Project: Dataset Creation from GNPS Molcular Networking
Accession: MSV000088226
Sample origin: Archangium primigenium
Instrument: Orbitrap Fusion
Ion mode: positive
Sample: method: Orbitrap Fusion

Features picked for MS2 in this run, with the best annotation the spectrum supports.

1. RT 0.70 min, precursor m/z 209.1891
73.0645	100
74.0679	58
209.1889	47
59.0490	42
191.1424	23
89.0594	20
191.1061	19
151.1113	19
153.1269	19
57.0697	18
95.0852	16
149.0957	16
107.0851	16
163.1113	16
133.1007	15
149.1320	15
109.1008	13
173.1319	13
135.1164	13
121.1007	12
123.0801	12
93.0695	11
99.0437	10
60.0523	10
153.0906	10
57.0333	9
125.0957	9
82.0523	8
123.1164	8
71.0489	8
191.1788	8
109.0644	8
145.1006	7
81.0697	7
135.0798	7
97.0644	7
Ion C14H25O+, likely [M+H]+ of C14H24O; structure open. (p = 0.90).
Peak formulas, by exact mass: m/z 57.0333 C3H5O+ | m/z 57.0697 C4H9+ | m/z 59.0490 C3H7O+ | m/z 71.0489 C4H7O+ | m/z 73.0645 C4H9O+ | m/z 81.0697 C6H9+ | m/z 93.0695 C7H9+ | m/z 95.0852 C7H11+ | m/z 97.0644 C6H9O+ | m/z 107.0851 C8H11+ | m/z 109.0644 C7H9O+ | m/z 109.1008 C8H13+ | m/z 121.1007 C9H13+ loss of C5H12O | m/z 123.0801 C8H11O+ loss of C6H14 | m/z 123.1164 C9H15+ loss of C5H10O | m/z 125.0957 C8H13O+ loss of C6H12 | m/z 135.1164 C10H15+ loss of C4H10O | m/z 149.1320 C11H17+ loss of C3H8O | m/z 151.1113 C10H15O+ loss of C4H10 | m/z 153.1269 C10H17O+ loss of C4H8 | m/z 191.1788 C14H23+ loss of H2O | m/z 209.1889 precursor

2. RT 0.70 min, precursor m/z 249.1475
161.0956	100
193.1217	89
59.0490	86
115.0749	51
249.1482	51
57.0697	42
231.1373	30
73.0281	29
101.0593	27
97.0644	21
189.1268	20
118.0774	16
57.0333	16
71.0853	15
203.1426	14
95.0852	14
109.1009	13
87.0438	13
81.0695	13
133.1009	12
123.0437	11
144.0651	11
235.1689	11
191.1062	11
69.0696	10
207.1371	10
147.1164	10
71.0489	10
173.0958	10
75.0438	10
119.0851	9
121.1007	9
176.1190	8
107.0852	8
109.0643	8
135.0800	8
Ion formula C15H21O3+; adduct and structure open. (p = 1.00).
Peak formulas, by exact mass: m/z 57.0333 C3H5O+ | m/z 57.0697 C4H9+ | m/z 59.0490 C3H7O+ | m/z 69.0696 C5H9+ | m/z 71.0489 C4H7O+ | m/z 71.0853 C5H11+ | m/z 73.0281 C3H5O2+ | m/z 75.0438 C3H7O2+ | m/z 81.0695 C6H9+ | m/z 87.0438 C4H7O2+ | m/z 95.0852 C7H11+ | m/z 97.0644 C6H9O+ | m/z 101.0593 C5H9O2+ | m/z 107.0852 C8H11+ | m/z 109.0643 C7H9O+ | m/z 109.1009 C8H13+ | m/z 115.0749 C6H11O2+ | m/z 118.0774 C9H10+• | m/z 119.0851 C9H11+ | m/z 121.1007 C9H13+ | m/z 123.0437 C7H7O2+ | m/z 135.0800 C9H11O+ | m/z 147.1164 C11H15+ | m/z 161.0956 C11H13O+ loss of C4H8O2 | m/z 173.0958 C12H13O+ loss of C3H8O2 | m/z 189.1268 C13H17O+ loss of C2H4O2 | m/z 191.1062 C12H15O2+ loss of C3H6O | m/z 193.1217 C12H17O2+ loss of C3H4O | m/z 203.1426 C14H19O+ loss of CH2O2 | m/z 207.1371 C13H19O2+ loss of C2H2O | m/z 231.1373 C15H19O2+ loss of H2O | m/z 249.1482 precursor

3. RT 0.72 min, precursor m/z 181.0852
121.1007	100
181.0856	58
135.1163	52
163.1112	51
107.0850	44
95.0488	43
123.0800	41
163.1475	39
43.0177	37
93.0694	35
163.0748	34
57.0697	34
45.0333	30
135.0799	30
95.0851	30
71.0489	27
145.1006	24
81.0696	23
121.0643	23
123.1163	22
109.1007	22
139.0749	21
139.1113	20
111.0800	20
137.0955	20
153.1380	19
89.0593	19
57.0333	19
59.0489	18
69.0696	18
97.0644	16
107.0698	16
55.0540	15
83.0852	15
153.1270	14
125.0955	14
Ion C10H13O3+, likely [M+H]+ of C10H12O3; structure open. (p = 0.97).
Peak formulas, by exact mass: m/z 43.0177 C2H3O+ | m/z 45.0333 C2H5O+ | m/z 55.0540 C4H7+ | m/z 57.0333 C3H5O+ | m/z 57.0697 C4H9+ | m/z 59.0489 C3H7O+ | m/z 69.0696 C5H9+ | m/z 71.0489 C4H7O+ | m/z 81.0696 C6H9+ | m/z 83.0852 C6H11+ loss of C4H2O3 | m/z 89.0593 C4H9O2+ loss of C6H4O | m/z 93.0694 C7H9+ loss of C3H4O3 | m/z 95.0488 C6H7O+ loss of C4H6O2 | m/z 95.0851 C7H11+ loss of C3H2O3 | m/z 97.0644 C6H9O+ loss of C4H4O2 | m/z 107.0850 C8H11+ loss of C2H2O3 | m/z 109.1007 C8H13+ loss of C2O3 | m/z 111.0800 C7H11O+ loss of C3H2O2 | m/z 121.0643 C8H9O+ loss of C2H4O2 | m/z 123.0800 C8H11O+ loss of C2H2O2 | m/z 125.0955 C8H13O+ loss of C2O2 | m/z 135.0799 C9H11O+ loss of CH2O2 | m/z 137.0955 C9H13O+ loss of CO2 | m/z 139.0749 C8H11O2+ loss of C2H2O | m/z 163.0748 C10H11O2+ loss of H2O | m/z 181.0856 precursor

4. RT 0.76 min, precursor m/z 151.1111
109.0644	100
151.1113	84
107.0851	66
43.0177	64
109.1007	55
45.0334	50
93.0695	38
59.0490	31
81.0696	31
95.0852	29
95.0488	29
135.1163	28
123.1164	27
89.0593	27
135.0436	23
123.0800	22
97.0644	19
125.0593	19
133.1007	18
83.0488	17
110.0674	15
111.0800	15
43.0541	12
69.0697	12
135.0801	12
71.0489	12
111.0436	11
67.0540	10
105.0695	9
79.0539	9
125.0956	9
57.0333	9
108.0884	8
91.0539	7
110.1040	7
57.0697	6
Ion formula C10H15O+; adduct and structure open. (p = 1.00).
Peak formulas, by exact mass: m/z 43.0177 C2H3O+ | m/z 43.0541 C3H7+ | m/z 45.0334 C2H5O+ | m/z 57.0333 C3H5O+ loss of C7H10 | m/z 57.0697 C4H9+ loss of C6H6O | m/z 59.0490 C3H7O+ loss of C7H8 | m/z 67.0540 C5H7+ loss of C5H8O | m/z 69.0697 C5H9+ loss of C5H6O | m/z 71.0489 C4H7O+ loss of C6H8 | m/z 79.0539 C6H7+ loss of C4H8O | m/z 81.0696 C6H9+ loss of C4H6O | m/z 83.0488 C5H7O+ loss of C5H8 | m/z 91.0539 C7H7+ loss of C3H8O | m/z 93.0695 C7H9+ loss of C3H6O | m/z 95.0488 C6H7O+ loss of C4H8 | m/z 95.0852 C7H11+ loss of C3H4O | m/z 97.0644 C6H9O+ loss of C4H6 | m/z 105.0695 C8H9+ loss of C2H6O | m/z 107.0851 C8H11+ loss of C2H4O | m/z 109.0644 C7H9O+ loss of C3H6 | m/z 109.1007 C8H13+ loss of C2H2O | m/z 111.0800 C7H11O+ loss of C3H4 | m/z 123.0800 C8H11O+ loss of C2H4 | m/z 123.1164 C9H15+ loss of CO | m/z 125.0956 C8H13O+ loss of C2H2 | m/z 135.0801 C9H11O+ loss of CH4 | m/z 151.1113 precursor

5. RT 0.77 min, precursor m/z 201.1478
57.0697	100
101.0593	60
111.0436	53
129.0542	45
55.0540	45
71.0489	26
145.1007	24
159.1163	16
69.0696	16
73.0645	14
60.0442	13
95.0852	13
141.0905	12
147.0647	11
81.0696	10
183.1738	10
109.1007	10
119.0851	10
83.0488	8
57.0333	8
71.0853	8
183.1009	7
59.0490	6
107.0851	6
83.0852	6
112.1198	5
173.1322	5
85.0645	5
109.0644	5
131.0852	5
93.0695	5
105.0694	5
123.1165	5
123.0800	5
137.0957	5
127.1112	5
Ion formula C11H21O3+; adduct and structure open. (p = 0.97).
Peak formulas, by exact mass: m/z 55.0540 C4H7+ | m/z 57.0333 C3H5O+ | m/z 57.0697 C4H9+ | m/z 59.0490 C3H7O+ | m/z 69.0696 C5H9+ | m/z 71.0489 C4H7O+ | m/z 71.0853 C5H11+ | m/z 73.0645 C4H9O+ | m/z 81.0696 C6H9+ | m/z 83.0488 C5H7O+ | m/z 83.0852 C6H11+ | m/z 85.0645 C5H9O+ | m/z 93.0695 C7H9+ | m/z 95.0852 C7H11+ | m/z 101.0593 C5H9O2+ | m/z 105.0694 C8H9+ loss of C3H12O3 | m/z 107.0851 C8H11+ loss of C3H10O3 | m/z 109.0644 C7H9O+ loss of C4H12O2 | m/z 109.1007 C8H13+ loss of C3H8O3 | m/z 119.0851 C9H11+ loss of C2H10O3 | m/z 123.0800 C8H11O+ loss of C3H10O2 | m/z 123.1165 C9H15+ loss of C2H6O3 | m/z 127.1112 C8H15O+ loss of C3H6O2 | m/z 129.0542 C6H9O3+ loss of C5H12 | m/z 131.0852 C10H11+ loss of CH10O3 | m/z 137.0957 C9H13O+ loss of C2H8O2 | m/z 141.0905 C8H13O2+ loss of C3H8O

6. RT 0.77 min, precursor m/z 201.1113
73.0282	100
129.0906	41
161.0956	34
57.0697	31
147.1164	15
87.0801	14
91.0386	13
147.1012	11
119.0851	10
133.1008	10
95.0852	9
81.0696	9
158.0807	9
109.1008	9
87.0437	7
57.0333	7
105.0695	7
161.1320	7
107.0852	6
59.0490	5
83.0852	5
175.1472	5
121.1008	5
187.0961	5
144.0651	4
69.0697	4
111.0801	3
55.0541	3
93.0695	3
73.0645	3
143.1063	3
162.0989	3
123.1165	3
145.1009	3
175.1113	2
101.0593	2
Ion formula C10H17O4+; adduct and structure open. (p = 0.97).
Peak formulas, by exact mass: m/z 57.0333 C3H5O+ | m/z 57.0697 C4H9+ | m/z 59.0490 C3H7O+ | m/z 73.0282 C3H5O2+ | m/z 81.0696 C6H9+ | m/z 83.0852 C6H11+ | m/z 87.0437 C4H7O2+ | m/z 87.0801 C5H11O+ | m/z 91.0386 C3H7O3+ | m/z 95.0852 C7H11+ | m/z 105.0695 C8H9+ loss of C2H8O4 | m/z 107.0852 C8H11+ loss of C2H6O4 | m/z 109.1008 C8H13+ loss of C2H4O4 | m/z 119.0851 C9H11+ loss of CH6O4 | m/z 121.1008 C9H13+ loss of CH4O4 | m/z 129.0906 C7H13O2+ loss of C3H4O2 | m/z 147.1012 C7H15O3+ loss of C3H2O | m/z 187.0961 C9H15O4+ loss of CH2

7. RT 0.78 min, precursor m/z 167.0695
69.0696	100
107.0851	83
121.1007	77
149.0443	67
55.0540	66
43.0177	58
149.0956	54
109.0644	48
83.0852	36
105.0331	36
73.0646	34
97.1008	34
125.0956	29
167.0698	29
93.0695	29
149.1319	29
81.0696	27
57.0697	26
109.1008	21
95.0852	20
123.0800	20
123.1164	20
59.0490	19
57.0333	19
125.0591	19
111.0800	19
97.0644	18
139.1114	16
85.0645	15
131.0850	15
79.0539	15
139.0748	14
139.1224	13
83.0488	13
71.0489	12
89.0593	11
Ion C9H11O3+, likely [M+H]+ of C9H10O3; structure open. (p = 0.98).
Peak formulas, by exact mass: m/z 43.0177 C2H3O+ | m/z 55.0540 C4H7+ | m/z 57.0333 C3H5O+ | m/z 59.0490 C3H7O+ | m/z 69.0696 C5H9+ loss of C4H2O3 | m/z 71.0489 C4H7O+ loss of C5H4O2 | m/z 79.0539 C6H7+ loss of C3H4O3 | m/z 81.0696 C6H9+ loss of C3H2O3 | m/z 83.0488 C5H7O+ loss of C4H4O2 | m/z 83.0852 C6H11+ loss of C3O3 | m/z 85.0645 C5H9O+ loss of C4H2O2 | m/z 93.0695 C7H9+ loss of C2H2O3 | m/z 95.0852 C7H11+ loss of C2O3 | m/z 97.0644 C6H9O+ loss of C3H2O2 | m/z 105.0331 C7H5O+ loss of C2H6O2 | m/z 109.0644 C7H9O+ loss of C2H2O2 | m/z 111.0800 C7H11O+ loss of C2O2 | m/z 123.0800 C8H11O+ loss of CO2 | m/z 125.0591 C7H9O2+ loss of C2H2O | m/z 139.0748 C8H11O2+ loss of CO | m/z 167.0698 precursor

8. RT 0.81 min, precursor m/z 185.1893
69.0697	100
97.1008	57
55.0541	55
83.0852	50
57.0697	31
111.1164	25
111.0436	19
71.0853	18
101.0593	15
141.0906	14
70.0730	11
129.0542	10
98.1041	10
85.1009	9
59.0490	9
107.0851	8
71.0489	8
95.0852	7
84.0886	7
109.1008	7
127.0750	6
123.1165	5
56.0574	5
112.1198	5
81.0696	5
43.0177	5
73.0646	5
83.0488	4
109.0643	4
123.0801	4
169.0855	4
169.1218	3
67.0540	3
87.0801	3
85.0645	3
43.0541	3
Ion C12H25O+, likely [M+H]+ of C12H24O; structure open. (p = 0.95).
Peak formulas, by exact mass: m/z 43.0177 C2H3O+ | m/z 55.0541 C4H7+ | m/z 57.0697 C4H9+ | m/z 59.0490 C3H7O+ | m/z 69.0697 C5H9+ | m/z 71.0489 C4H7O+ | m/z 71.0853 C5H11+ | m/z 73.0646 C4H9O+ | m/z 81.0696 C6H9+ | m/z 83.0852 C6H11+ | m/z 85.1009 C6H13+ | m/z 95.0852 C7H11+ loss of C5H14O | m/z 97.1008 C7H13+ loss of C5H12O | m/z 111.1164 C8H15+ loss of C4H10O | m/z 123.1165 C9H15+ loss of C3H10O
